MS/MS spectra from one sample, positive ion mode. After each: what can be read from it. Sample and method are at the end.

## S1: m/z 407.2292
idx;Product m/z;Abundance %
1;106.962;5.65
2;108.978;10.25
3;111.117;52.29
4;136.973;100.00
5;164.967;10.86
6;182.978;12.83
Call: C20H39O4S2+; most likely C20H38O4S2 as [M+H]+. No structure assigned. Confidence 0.97. Retention time: 27.4 min.
Peak formulas, by exact mass: 106.962: C2H3OS2+ | 108.978: C2H5OS2+ | 111.117: C8H15+ | 136.973: C3H5O2S2+ | 164.967: C4H5O3S2+ | 182.978: C4H7O4S2+
Candidates for C20H38O4S2 [M+H]+, with the chance of each: CCCCC(CC)COC(=O)CSSCC(=O)OCC(CC)CCCC, p=14% | CC(C)CCCCCOC(=O)CSSCC(=O)OCCCCCC(C)C, p=12% | octyl 2-[(2-octoxy-2-oxoethyl)disulfanyl]acetate, CCCCCCCCOC(=O)CSSCC(=O)OCCCCCCCC, p=6% | none of these, p=68%

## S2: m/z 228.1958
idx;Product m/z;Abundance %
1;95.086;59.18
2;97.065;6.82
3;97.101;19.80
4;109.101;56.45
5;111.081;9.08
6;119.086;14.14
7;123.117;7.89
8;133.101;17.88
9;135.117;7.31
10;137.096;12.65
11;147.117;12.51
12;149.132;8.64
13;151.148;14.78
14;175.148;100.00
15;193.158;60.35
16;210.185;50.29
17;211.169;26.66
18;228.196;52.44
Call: The ion is C13H26NO2+. Class: Fatty Acyls. Confidence 1.00. Retention time: 25.6 min.
Peak formulas, by exact mass: 95.086: C7H11+ (loss of C6H15NO2) | 97.065: C6H9O+ (loss of C7H17NO) | 97.101: C7H13+ (loss of C6H13NO2) | 109.101: C8H13+ (loss of C5H13NO2) | 111.081: C7H11O+ (loss of C6H15NO) | 119.086: C9H11+ (loss of C4H15NO2) | 123.117: C9H15+ (loss of C4H11NO2) | 133.101: C10H13+ (loss of C3H13NO2) | 135.117: C10H15+ (loss of C3H11NO2) | 147.117: C11H15+ (loss of C2H11NO2) | 149.132: C11H17+ (loss of C2H9NO2) | 151.148: C11H19+ (loss of C2H7NO2) | 175.148: C13H19+ (loss of 2 H2O + NH3) | 193.158: C13H21O+ (loss of H2O + NH3) | 210.185: C13H24NO+ (loss of H2O) | 211.169: C13H23O2+ (loss of NH3) | 228.196: C13H26NO2+ precursor

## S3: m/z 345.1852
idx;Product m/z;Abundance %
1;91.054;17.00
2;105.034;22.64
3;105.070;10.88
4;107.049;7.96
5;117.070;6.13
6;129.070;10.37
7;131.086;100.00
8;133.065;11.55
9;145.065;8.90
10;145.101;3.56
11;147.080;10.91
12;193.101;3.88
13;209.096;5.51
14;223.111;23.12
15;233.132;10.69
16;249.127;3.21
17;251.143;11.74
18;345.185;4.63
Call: Tentative composition C24H25O2+. Confidence 0.84. Retention time: 12.7 min.
Peak formulas, by exact mass: 91.054: C7H7+ | 105.034: C7H5O+ | 105.070: C8H9+ | 107.049: C7H7O+ | 117.070: C9H9+ | 129.070: C10H9+ | 131.086: C10H11+ | 133.065: C9H9O+ | 145.065: C10H9O+ | 147.080: C10H11O+ (loss of C14H14O) | 209.096: C15H13O+ (loss of C9H12O) | 223.111: C16H15O+ (loss of C8H10O) | 233.132: C18H17+ (loss of C6H8O2) | 251.143: C18H19O+ (loss of C6H6O) | 345.185: C24H25O2+ precursor

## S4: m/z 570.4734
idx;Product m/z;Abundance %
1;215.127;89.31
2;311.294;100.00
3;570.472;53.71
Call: Level 4: C33H64NO6+. Retention time: 24.2 min.
Peak formulas, by exact mass: 215.127: C11H19O4+ | 311.294: C20H39O2+ | 570.472: C33H64NO6+ precursor

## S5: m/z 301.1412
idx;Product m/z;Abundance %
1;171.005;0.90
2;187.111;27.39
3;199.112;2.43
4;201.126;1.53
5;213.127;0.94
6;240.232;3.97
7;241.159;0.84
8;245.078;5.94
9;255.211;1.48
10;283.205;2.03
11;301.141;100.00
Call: C16H22NaO4+; most likely C16H22O4 as [M+Na]+. No structure assigned. Confidence 0.93. Retention time: 12.3 min.
Peak formulas, by exact mass: 187.111: C13H15O+ (loss of C3H7NaO3) | 199.112: C14H15O+ (loss of C2H7NaO3) | 245.078: C12H14NaO4+ (loss of C4H8) | 301.141: C16H22NaO4+ precursor
Candidates for C16H22O4 [M+Na]+, with the chance of each: Diisobutyl phthalate, CC(C)COC(=O)c1ccccc1C(=O)OCC(C)C, p=37% | Dibutyl terephthalate, CCCCOC(=O)c1ccc(C(=O)OCCCC)cc1, p=9% | bis(2-methylpropyl) benzene-1,4-dicarboxylate, CC(C)COC(=O)c1ccc(C(=O)OCC(C)C)cc1, p=4% | none of these, p=50%

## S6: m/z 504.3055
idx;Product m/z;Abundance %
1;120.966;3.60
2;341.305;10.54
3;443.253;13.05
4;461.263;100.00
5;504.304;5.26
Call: LPE 18:0, C23H48NO7P, [M+Na]+ (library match). Branching and the place of the chain on the backbone are not determined. Retention time: 22.7 min.
Peak formulas, by exact mass: 341.305: C21H41O3+ (loss of C2H7NNaO4P) | 443.253: C21H41NaO6P+ (loss of C2H7NO) | 461.263: C21H43NaO7P+ (loss of C2H5N) | 504.304: C23H48NNaO7P+ precursor

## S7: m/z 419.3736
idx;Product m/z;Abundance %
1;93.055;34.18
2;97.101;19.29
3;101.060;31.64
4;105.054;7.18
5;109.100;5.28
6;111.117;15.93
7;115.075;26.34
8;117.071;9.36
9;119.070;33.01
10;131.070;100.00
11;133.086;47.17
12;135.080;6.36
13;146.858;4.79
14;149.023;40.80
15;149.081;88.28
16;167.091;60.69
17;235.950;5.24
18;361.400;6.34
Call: C24H51O5+; most likely C24H50O5 as [M+H]+. No structure assigned. Class: Glycerolipids. Confidence 0.93. Retention time: 30.2 min.
Peak formulas, by exact mass: 93.055: C3H9O3+ | 97.101: C7H13+ | 101.060: C5H9O2+ | 105.054: C4H9O3+ | 111.117: C8H15+ | 115.075: C6H11O2+ | 117.071: C9H9+ | 119.070: C5H11O3+ | 131.070: C6H11O3+ | 135.080: C9H11O+ | 149.081: C6H13O4+ | 167.091: C6H15O5+
Candidates for C24H50O5 [M+H]+, with the chance of each: CC(C)CCCCCCCCCCCCCCCOCC(O)COCC(O)CO, p=17% | CCCCCCC(C)CCCCCCCCCCOCC(O)COCC(O)CO, p=10% | 3-(2-hydroxy-3-octadecoxypropoxy)propane-1,2-diol, CCCCCCCCCCCCCCCCCCOCC(O)COCC(O)CO, p=8% | none of these, p=65%

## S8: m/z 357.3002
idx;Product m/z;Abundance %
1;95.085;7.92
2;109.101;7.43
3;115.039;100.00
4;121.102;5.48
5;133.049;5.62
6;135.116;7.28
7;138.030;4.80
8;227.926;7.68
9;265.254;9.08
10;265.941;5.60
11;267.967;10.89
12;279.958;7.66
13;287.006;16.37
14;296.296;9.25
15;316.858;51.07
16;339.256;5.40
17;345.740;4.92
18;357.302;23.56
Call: C21H41O4+; most likely C21H40O4 as [M+H]+. No structure assigned. Confidence 0.94. Retention time: 24.9 min.
Peak formulas, by exact mass: 95.085: C7H11+ | 109.101: C8H13+ | 115.039: C5H7O3+ | 121.102: C9H13+ | 133.049: C5H9O4+ | 135.116: C10H15+ | 265.254: C18H33O+ (loss of C3H8O3) | 357.302: C21H41O4+ precursor

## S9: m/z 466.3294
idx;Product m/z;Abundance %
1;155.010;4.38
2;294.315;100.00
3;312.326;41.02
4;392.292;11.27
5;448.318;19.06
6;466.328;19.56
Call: C23H49NO6P+; most likely C23H48NO6P as [M+H]+. No structure assigned. Class: Glycerophospholipids. Confidence 0.98. Retention time: 24.6 min.
Peak formulas, by exact mass: 155.010: C3H8O5P+ | 294.315: C20H40N+ (loss of C3H9O6P) | 312.326: C20H42NO+ (loss of C3H7O5P) | 392.292: C20H43NO4P+ (loss of C3H6O2) | 448.318: C23H47NO5P+ (loss of H2O) | 466.328: C23H49NO6P+ precursor

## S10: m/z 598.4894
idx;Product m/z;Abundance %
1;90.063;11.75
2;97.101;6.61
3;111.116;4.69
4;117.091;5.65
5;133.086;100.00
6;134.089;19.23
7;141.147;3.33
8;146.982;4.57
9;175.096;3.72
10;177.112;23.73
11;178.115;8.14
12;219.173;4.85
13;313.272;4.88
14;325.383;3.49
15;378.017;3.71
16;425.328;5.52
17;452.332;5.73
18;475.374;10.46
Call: C31H68NO9+; most likely C31H64O9 as [M+NH4]+. No structure assigned. Class: Organooxygen compounds. Confidence 0.96. Retention time: 23.6 min.
Peak formulas, by exact mass: 97.101: C7H13+ | 111.116: C8H15+ | 117.091: C6H13O2+
Candidates for C31H64O9 [M+NH4]+, with the chance of each: CCCCCCCCCCCCCCCOCCOCCOCCOCCOCCOCCOCCOCCO, p=46% | CC(C)CCCC(C)CCCC(C)CCOCCOCCOCCOCCOCCOCCOCCOCCO, p=5% | none of these, p=49%

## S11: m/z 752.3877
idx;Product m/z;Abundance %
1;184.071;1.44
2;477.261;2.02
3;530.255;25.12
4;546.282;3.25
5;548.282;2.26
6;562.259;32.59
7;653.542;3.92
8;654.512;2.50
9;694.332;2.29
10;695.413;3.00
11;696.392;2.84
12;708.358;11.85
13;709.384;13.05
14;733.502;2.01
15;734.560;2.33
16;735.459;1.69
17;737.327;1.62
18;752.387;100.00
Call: Formula only (level 4): C41H47F2N9O3, [M+H]+. Retention time: 27.8 min.
Peak formulas, by exact mass: 184.071: C7H10N3O3+ | 562.259: C32H32N7O3+ (loss of C9H16F2N2) | 694.332: C39H42F2N7O3+ (loss of C2H6N2) | 696.392: C39H48F2N9O+ (loss of C2O2) | 708.358: C39H44F2N9O2+ (loss of C2H4O) | 709.384: C39H48FN9O3+• | 752.387: C41H48F2N9O3+ precursor

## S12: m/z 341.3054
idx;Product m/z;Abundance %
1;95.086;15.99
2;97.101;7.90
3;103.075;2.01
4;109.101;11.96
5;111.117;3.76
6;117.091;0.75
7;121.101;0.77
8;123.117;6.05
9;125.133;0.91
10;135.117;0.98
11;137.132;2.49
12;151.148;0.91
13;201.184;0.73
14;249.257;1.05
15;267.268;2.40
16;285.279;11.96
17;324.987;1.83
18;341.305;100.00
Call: The ion is C21H41O3+. Class: Glycerolipids. Confidence 1.00. Retention time: 28.1 min.
Peak formulas, by exact mass: 95.086: C7H11+ | 97.101: C7H13+ | 103.075: C5H11O2+ | 109.101: C8H13+ | 111.117: C8H15+ | 117.091: C6H13O2+ | 121.101: C9H13+ | 123.117: C9H15+ | 125.133: C9H17+ | 135.117: C10H15+ | 137.132: C10H17+ | 151.148: C11H19+ (loss of C10H22O3) | 201.184: C12H25O2+ (loss of C9H16O) | 249.257: C18H33+ (loss of C3H8O3) | 267.268: C18H35O+ (loss of C3H6O2) | 285.279: C18H37O2+ (loss of C3H4O) | 341.305: C21H41O3+ precursor

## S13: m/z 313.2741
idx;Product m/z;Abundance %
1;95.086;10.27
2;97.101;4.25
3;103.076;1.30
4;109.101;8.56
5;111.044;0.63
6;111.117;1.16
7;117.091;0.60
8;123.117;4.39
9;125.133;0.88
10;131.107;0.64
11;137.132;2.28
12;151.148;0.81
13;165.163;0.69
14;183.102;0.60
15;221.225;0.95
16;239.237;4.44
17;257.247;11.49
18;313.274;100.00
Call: The ion is C19H37O3+. Class: Glycerolipids. Confidence 1.00. Retention time: 22.4 min.
Peak formulas, by exact mass: 95.086: C7H11+ | 97.101: C7H13+ | 103.076: C5H11O2+ | 109.101: C8H13+ | 111.044: C6H7O2+ | 111.117: C8H15+ | 117.091: C6H13O2+ (loss of C13H24O) | 123.117: C9H15+ (loss of C10H22O3) | 125.133: C9H17+ (loss of C10H20O3) | 131.107: C7H15O2+ (loss of C12H22O) | 137.132: C10H17+ (loss of C9H20O3) | 151.148: C11H19+ (loss of C8H18O3) | 165.163: C12H21+ (loss of C7H16O3) | 239.237: C16H31O+ (loss of C3H6O2) | 257.247: C16H33O2+ (loss of C3H4O) | 313.274: C19H37O3+ precursor

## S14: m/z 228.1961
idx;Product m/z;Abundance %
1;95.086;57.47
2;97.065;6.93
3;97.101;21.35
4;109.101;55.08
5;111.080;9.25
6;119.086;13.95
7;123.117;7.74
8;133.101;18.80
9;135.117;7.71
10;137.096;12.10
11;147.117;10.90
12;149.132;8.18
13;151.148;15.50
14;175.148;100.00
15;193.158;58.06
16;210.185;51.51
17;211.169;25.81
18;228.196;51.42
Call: The ion is C13H26NO2+. Class: Fatty Acyls. Confidence 1.00. Retention time: 24.4 min.
Peak formulas, by exact mass: 95.086: C7H11+ (loss of C6H15NO2) | 97.065: C6H9O+ (loss of C7H17NO) | 97.101: C7H13+ (loss of C6H13NO2) | 109.101: C8H13+ (loss of C5H13NO2) | 111.080: C7H11O+ (loss of C6H15NO) | 119.086: C9H11+ (loss of C4H15NO2) | 123.117: C9H15+ (loss of C4H11NO2) | 133.101: C10H13+ (loss of C3H13NO2) | 135.117: C10H15+ (loss of C3H11NO2) | 147.117: C11H15+ (loss of C2H11NO2) | 149.132: C11H17+ (loss of C2H9NO2) | 151.148: C11H19+ (loss of C2H7NO2) | 175.148: C13H19+ (loss of 2 H2O + NH3) | 193.158: C13H21O+ (loss of H2O + NH3) | 210.185: C13H24NO+ (loss of H2O) | 211.169: C13H23O2+ (loss of NH3) | 228.196: C13H26NO2+ precursor

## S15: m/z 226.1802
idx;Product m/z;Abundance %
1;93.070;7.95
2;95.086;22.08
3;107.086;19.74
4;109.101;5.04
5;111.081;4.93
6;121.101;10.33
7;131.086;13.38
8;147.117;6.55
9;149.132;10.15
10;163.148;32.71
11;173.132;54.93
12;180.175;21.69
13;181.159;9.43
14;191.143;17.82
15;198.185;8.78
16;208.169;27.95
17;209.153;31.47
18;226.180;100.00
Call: The ion is C13H24NO2+. Confidence 1.00. Retention time: 25.7 min.
Peak formulas, by exact mass: 93.070: C7H9+ (loss of C6H15NO2) | 95.086: C7H11+ (loss of C6H13NO2) | 107.086: C8H11+ (loss of C5H13NO2) | 109.101: C8H13+ (loss of C5H11NO2) | 111.081: C7H11O+ (loss of C6H13NO) | 121.101: C9H13+ (loss of C4H11NO2) | 131.086: C10H11+ (loss of C3H13NO2) | 147.117: C11H15+ (loss of C2H9NO2) | 149.132: C11H17+ (loss of C2H7NO2) | 163.148: C12H19+ (loss of CH5NO2) | 173.132: C13H17+ (loss of 2 H2O + NH3) | 180.175: C12H22N+ (loss of CH2O2) | 181.159: C12H21O+ (loss of CH3NO) | 191.143: C13H19O+ (loss of H2O + NH3) | 198.185: C12H24NO+ (loss of CO) | 208.169: C13H22NO+ (loss of H2O) | 209.153: C13H21O2+ (loss of NH3) | 226.180: C13H24NO2+ precursor

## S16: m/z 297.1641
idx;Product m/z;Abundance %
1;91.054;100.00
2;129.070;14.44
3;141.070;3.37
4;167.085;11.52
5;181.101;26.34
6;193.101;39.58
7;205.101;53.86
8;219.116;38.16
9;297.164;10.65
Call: The ion is C23H21+. Confidence 0.94. Retention time: 13.3 min.
Peak formulas, by exact mass: 91.054: C7H7+ | 129.070: C10H9+ (loss of C13H12) | 167.085: C13H11+ (loss of C10H10) | 181.101: C14H13+ (loss of C9H8) | 193.101: C15H13+ (loss of C8H8) | 205.101: C16H13+ (loss of C7H8) | 219.116: C17H15+ (loss of C6H6) | 297.164: C23H21+ precursor

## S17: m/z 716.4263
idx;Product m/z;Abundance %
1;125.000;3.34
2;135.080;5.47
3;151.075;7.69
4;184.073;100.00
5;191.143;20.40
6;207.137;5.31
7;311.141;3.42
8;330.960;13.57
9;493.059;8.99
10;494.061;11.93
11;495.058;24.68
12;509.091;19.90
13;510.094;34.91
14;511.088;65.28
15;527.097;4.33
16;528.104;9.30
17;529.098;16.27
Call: PC 32:9, C40H62NO8P, [M+H]+; phosphatidylcholine by its class-specific fragments. Retention time: 26.2 min.
Peak formulas, by exact mass: 135.080: C9H11O+ | 151.075: C9H11O2+ | 184.073: C5H15NO4P+ | 191.143: C13H19O+ | 207.137: C13H19O2+

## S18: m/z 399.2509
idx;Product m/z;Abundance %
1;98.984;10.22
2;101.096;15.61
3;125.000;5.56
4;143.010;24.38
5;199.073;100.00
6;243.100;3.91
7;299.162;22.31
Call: Level 2: Tri(butoxyethyl)phosphate | C18H39O7P | [M+H]+ | CCCCOCCOP(=O)(OCCOCCCC)OCCOCCCC. Belongs to Organic acids and derivatives > Organic phosphoric acids and derivatives. Retention time: 12.8 min.
Peak formulas, by exact mass: 98.984: H4O4P+ | 101.096: C6H13O+ from *CCOCCCC | 125.000: C2H6O4P+ | 143.010: C2H8O5P+ | 199.073: C6H16O5P+ | 243.100: C8H20O6P+ (loss of C10H20O) | 299.162: C12H28O6P+ from *OP(=O)(OCCOCCCC)OCCOCCCC

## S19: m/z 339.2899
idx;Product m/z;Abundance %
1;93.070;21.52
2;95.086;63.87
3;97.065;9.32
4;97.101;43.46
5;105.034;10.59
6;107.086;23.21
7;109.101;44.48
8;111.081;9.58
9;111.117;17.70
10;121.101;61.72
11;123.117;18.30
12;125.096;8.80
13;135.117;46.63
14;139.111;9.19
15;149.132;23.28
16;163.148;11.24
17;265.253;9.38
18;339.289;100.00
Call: The ion is C21H39O3+. Confidence 1.00. Retention time: 14.1 min.
Peak formulas, by exact mass: 93.070: C7H9+ | 95.086: C7H11+ | 97.065: C6H9O+ | 97.101: C7H13+ | 105.034: C7H5O+ | 107.086: C8H11+ | 109.101: C8H13+ | 111.081: C7H11O+ | 111.117: C8H15+ | 121.101: C9H13+ | 123.117: C9H15+ | 125.096: C8H13O+ | 135.117: C10H15+ | 139.111: C9H15O+ | 149.132: C11H17+ (loss of C10H22O3) | 163.148: C12H19+ (loss of C9H20O3) | 265.253: C18H33O+ (loss of C3H6O2) | 339.289: C21H39O3+ precursor

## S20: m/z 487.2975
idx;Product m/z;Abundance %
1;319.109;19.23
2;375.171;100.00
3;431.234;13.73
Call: C29H44O4P+; most likely C29H43O4P as [M+H]+. No structure assigned. Class: Organic phosphoric acids and derivatives. Confidence 0.94. Retention time: 13.0 min.
Peak formulas, by exact mass: 319.109: C17H20O4P+ (loss of C12H24) | 375.171: C21H28O4P+ (loss of C8H16) | 431.234: C25H36O4P+ (loss of C4H8)
Candidates for C29H43O4P [M+H]+, with the chance of each: CC(C)(C)c1cc2c(c(C(C)(C)C)c1)OP(=O)(O)Oc1c(cc(C(C)(C)C)cc1C(C)(C)C)C2, p=48% | CC(C)(C)c1ccc2c(C(C)(C)C)c1Cc1c(C(C)(C)C)ccc(c1C(C)(C)C)OP(=O)(O)O2, p=4% | COP1(=O)Oc2c(cc(C(C)(C)C)cc2C(C)(C)C)-c2cc(C(C)(C)C)cc(C(C)(C)C)c2O1, p=4% | CC(C)(C)c1cc2c(c(C(C)(C)C)c1)Cc1c(cc(C(C)(C)C)cc1C(C)(C)C)OP(=O)(O)O2, p=4% | none of these, p=40%

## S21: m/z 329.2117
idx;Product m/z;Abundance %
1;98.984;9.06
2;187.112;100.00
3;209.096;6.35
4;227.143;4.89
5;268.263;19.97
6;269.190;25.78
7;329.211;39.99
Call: C21H29O3+; most likely C21H28O3 as [M+H]+. No structure assigned. Class: Prenol lipids. Confidence 0.96. Retention time: 14.9 min.
Peak formulas, by exact mass: 187.112: C13H15O+ (loss of C8H14O2) | 227.143: C16H19O+ (loss of C5H10O2) | 269.190: C19H25O+ (loss of C2H4O2) | 329.211: C21H29O3+ precursor
Candidates for C21H28O3 [M+H]+, with the chance of each: methyl 7-oxodehydroabietate, COC(=O)C1(C)CCCC2(C)c3ccc(C(C)C)cc3C(=O)CC12, p=49% | COC(=O)C1(C)CCCC2(C)c3cc(O)c(C(C)C)cc3C=CC12, p=14% | C=C(C)c1cc(O)cc2c1CCC1C(C)(C(=O)OC)CCCC21C, p=6% | none of these, p=31%

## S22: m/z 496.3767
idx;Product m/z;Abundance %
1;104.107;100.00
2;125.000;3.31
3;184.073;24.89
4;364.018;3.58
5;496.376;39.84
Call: C25H55NO6P+; most likely C25H54NO6P as [M+H]+. No structure assigned. Class: Glycerophospholipids. Confidence 0.97. Retention time: 22.9 min.
Peak formulas, by exact mass: 104.107: C5H14NO+ | 184.073: C5H15NO4P+ | 496.376: C25H55NO6P+ precursor
Candidates for C25H54NO6P [M+H]+, with the chance of each: 1-O-Hexadecyl-2-O-methyl-rac-glycero-3-phosphocholine, CCCCCCCCCCCCCCCCOCC(COP(=O)([O-])OCC[N+](C)(C)C)OC, p=10% | 1-O-hexadecyl-2-C-methyl-3-phosphatidylcholine, CCCCCCCCCCCCCCCCOCC(C)(O)COP(=O)([O-])OCC[N+](C)(C)C, p=6% | none of these, p=84%

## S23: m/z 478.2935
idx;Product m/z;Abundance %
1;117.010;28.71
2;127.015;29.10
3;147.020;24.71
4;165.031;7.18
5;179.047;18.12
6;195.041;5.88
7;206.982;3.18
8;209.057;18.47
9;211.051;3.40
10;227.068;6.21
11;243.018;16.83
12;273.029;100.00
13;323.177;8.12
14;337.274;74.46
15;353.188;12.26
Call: Fragments are those of a lysophosphatidylethanolamine. Mass fits LPE 18:2, C23H44NO7P, as [M+H]+. Retention time: 14.8 min.
Peak formulas, by exact mass: 127.015: C2H8O4P+ | 147.020: C5H8O3P+ | 165.031: C5H10O4P+ | 179.047: C6H12O4P+ | 195.041: C6H12O5P+ | 209.057: C7H14O5P+ | 227.068: C7H16O6P+ | 337.274: C21H37O3+ (loss of C2H8NO4P)

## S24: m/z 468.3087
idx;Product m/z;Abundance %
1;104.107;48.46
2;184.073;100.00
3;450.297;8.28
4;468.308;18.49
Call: lysophosphatidylcholine; LPC 14:0; C22H46NO7P; [M+H]+. The spectrum gives chain length, not branching or attachment site. Retention time: 12.4 min.
Peak formulas, by exact mass: 104.107: C5H14NO+ | 184.073: C5H15NO4P+ | 450.297: C22H45NO6P+ (loss of H2O) | 468.308: C22H47NO7P+ precursor

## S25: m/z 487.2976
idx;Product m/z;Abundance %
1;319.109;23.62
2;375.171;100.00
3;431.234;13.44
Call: C29H44O4P+; most likely C29H43O4P as [M+H]+. No structure assigned. Class: Organic phosphoric acids and derivatives. Confidence 0.94. Retention time: 15.2 min.
Peak formulas, by exact mass: 319.109: C17H20O4P+ (loss of C12H24) | 375.171: C21H28O4P+ (loss of C8H16) | 431.234: C25H36O4P+ (loss of C4H8)
Candidates for C29H43O4P [M+H]+, with the chance of each: CC(C)(C)c1cc2c(c(C(C)(C)C)c1)OP(=O)(O)Oc1c(cc(C(C)(C)C)cc1C(C)(C)C)C2, p=48% | CC(C)(C)c1ccc2c(C(C)(C)C)c1Cc1c(C(C)(C)C)ccc(c1C(C)(C)C)OP(=O)(O)O2, p=4% | COP1(=O)Oc2c(cc(C(C)(C)C)cc2C(C)(C)C)-c2cc(C(C)(C)C)cc(C(C)(C)C)c2O1, p=4% | CC(C)(C)c1cc2c(c(C(C)(C)C)c1)Cc1c(cc(C(C)(C)C)cc1C(C)(C)C)OP(=O)(O)O2, p=4% | none of these, p=40%

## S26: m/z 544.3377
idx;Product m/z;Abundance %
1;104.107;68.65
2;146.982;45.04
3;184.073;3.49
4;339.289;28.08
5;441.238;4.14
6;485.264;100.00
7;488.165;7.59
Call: C26H52NNaO7P+; most likely C26H52NO7P as [M+Na]+. No structure assigned. Class: Glycerophospholipids. Confidence 0.96. Retention time: 18.6 min.
Peak formulas, by exact mass: 104.107: C5H14NO+ | 146.982: C2H5NaO4P+ | 339.289: C21H39O3+ | 441.238: C21H39NaO6P+ (loss of C5H13NO) | 485.264: C23H43NaO7P+ (loss of C3H9N)

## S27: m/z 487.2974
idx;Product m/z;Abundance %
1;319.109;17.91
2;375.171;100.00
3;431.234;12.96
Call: C29H44O4P+; most likely C29H43O4P as [M+H]+. No structure assigned. Confidence 0.92. Retention time: 16.4 min.
Peak formulas, by exact mass: 319.109: C17H20O4P+ (loss of C12H24) | 375.171: C21H28O4P+ (loss of C8H16) | 431.234: C25H36O4P+ (loss of C4H8)
Candidates for C29H43O4P [M+H]+, with the chance of each: CC(C)(C)c1cc2c(c(C(C)(C)C)c1)OP(=O)(O)Oc1c(cc(C(C)(C)C)cc1C(C)(C)C)C2, p=47% | CC(C)(C)c1ccc2c(C(C)(C)C)c1Cc1c(C(C)(C)C)ccc(c1C(C)(C)C)OP(=O)(O)O2, p=4% | COP1(=O)Oc2c(cc(C(C)(C)C)cc2C(C)(C)C)-c2cc(C(C)(C)C)cc(C(C)(C)C)c2O1, p=4% | CC(C)(C)c1cc2c(c(C(C)(C)C)c1)Cc1c(cc(C(C)(C)C)cc1C(C)(C)C)OP(=O)(O)O2, p=4% | none of these, p=41%

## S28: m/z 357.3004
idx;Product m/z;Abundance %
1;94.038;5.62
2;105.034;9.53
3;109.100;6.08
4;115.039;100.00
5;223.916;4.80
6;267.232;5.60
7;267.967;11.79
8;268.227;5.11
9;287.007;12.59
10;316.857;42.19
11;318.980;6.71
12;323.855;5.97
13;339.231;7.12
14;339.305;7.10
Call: C21H41O4+; most likely C21H40O4 as [M+H]+. No structure assigned. Class: Fatty Acyls. Confidence 0.93. Retention time: 16.7 min.
Peak formulas, by exact mass: 105.034: C7H5O+ | 115.039: C5H7O3+ | 267.232: C17H31O2+ (loss of C4H10O2)

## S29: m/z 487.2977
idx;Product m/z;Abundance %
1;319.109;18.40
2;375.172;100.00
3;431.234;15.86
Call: C29H44O4P+; most likely C29H43O4P as [M+H]+. No structure assigned. Confidence 0.94. Retention time: 14.1 min.
Peak formulas, by exact mass: 319.109: C17H20O4P+ (loss of C12H24) | 375.172: C21H28O4P+ (loss of C8H16) | 431.234: C25H36O4P+ (loss of C4H8)
Candidates for C29H43O4P [M+H]+, with the chance of each: CC(C)(C)c1cc2c(c(C(C)(C)C)c1)OP(=O)(O)Oc1c(cc(C(C)(C)C)cc1C(C)(C)C)C2, p=48% | CC(C)(C)c1ccc2c(C(C)(C)C)c1Cc1c(C(C)(C)C)ccc(c1C(C)(C)C)OP(=O)(O)O2, p=4% | COP1(=O)Oc2c(cc(C(C)(C)C)cc2C(C)(C)C)-c2cc(C(C)(C)C)cc(C(C)(C)C)c2O1, p=4% | CC(C)(C)c1cc2c(c(C(C)(C)C)c1)Cc1c(cc(C(C)(C)C)cc1C(C)(C)C)OP(=O)(O)O2, p=4% | none of these, p=40%

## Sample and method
Organism or sample type: Homo sapiens
Mass spectrometer: LTQ Orbitrap Velos
Preparation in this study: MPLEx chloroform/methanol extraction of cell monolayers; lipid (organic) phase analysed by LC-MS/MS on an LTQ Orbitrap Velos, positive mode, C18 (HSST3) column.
Sample: strain: Calu-3; time: 7 h; extract: MPLEx chloroform/methanol, organic phase (lipids); method: lipidomics LC-MS/MS, positive mode, C18 column, LTQ Orbitrap Velos; treatment: mock infection; material: cultured lung cells, lipid extract
Study: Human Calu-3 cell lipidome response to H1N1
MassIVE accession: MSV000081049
